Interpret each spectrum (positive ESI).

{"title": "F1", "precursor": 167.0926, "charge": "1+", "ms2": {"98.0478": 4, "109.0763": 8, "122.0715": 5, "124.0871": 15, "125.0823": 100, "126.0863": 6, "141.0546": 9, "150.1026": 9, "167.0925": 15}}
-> Likely formula C7H10N4O ([M+H]+, ion C7H11N4O+). Class: Organonitrogen compounds. tR 408 s.
Ranked candidates for C7H10N4O [M+H]+: 0.06 CC(=O)Nc1nc(C)nc(C)n1 (in silico); 0.05 CC(=O)Nc1nnc(C)c(C)n1 (in silico); 0.04 N-[6-(methylamino)pyrimidin-4-yl]acetamide, CNc1cc(NC(C)=O)ncn1; 0.85 not listed

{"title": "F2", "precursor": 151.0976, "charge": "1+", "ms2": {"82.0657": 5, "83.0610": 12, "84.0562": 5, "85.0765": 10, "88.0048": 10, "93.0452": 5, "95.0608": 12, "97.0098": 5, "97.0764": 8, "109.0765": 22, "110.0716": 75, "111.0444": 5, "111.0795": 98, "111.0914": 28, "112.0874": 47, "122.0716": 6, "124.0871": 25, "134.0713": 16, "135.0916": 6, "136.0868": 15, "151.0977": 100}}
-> Composition C7H11N4+; not identified further. tR 420 s.

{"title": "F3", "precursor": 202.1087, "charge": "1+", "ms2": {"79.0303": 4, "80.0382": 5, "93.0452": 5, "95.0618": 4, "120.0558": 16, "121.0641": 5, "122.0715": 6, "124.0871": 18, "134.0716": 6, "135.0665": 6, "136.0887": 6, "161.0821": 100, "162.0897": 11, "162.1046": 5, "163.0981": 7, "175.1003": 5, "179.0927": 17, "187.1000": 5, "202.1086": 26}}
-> Composition C10H12N5+; not identified further. tR 428 s.

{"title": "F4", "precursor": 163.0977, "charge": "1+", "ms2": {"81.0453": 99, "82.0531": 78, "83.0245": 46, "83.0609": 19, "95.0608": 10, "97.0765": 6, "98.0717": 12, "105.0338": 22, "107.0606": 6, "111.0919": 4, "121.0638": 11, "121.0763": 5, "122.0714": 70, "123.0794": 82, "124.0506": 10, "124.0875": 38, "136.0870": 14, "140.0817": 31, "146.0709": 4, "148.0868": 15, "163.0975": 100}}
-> Composition C8H11N4+; not identified further. tR 437 s.

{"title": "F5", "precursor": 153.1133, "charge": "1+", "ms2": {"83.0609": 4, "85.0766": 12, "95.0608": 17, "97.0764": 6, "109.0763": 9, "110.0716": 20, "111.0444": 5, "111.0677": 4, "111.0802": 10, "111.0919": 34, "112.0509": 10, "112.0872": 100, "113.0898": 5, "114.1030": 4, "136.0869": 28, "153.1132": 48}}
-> Composition C7H13N4+; not identified further. tR 441 s.

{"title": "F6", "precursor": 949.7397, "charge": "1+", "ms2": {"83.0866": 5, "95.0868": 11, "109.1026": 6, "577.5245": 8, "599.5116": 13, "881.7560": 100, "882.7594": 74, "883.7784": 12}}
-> Unknown. tR 446 s.

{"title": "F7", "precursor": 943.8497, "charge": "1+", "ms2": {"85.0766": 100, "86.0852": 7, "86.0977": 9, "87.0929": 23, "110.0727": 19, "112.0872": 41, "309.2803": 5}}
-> Unknown. tR 452 s.

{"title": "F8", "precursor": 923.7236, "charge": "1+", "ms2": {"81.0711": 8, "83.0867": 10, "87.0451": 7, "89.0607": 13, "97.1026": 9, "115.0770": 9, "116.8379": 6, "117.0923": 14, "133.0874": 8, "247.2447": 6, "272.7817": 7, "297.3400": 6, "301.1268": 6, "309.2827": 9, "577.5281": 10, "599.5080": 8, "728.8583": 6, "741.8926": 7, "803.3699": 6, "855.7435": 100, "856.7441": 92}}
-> Not annotated. tR 458 s.

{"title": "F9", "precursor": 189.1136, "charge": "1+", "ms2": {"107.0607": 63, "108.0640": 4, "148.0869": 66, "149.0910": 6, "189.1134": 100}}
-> Composition C10H13N4+; not identified further. tR 465 s.

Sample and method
Sample origin: Homo sapiens
Instrument: Q Exactive
Preparation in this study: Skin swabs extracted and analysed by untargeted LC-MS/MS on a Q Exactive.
Material: skin swab
Dataset: MS Person Group 2
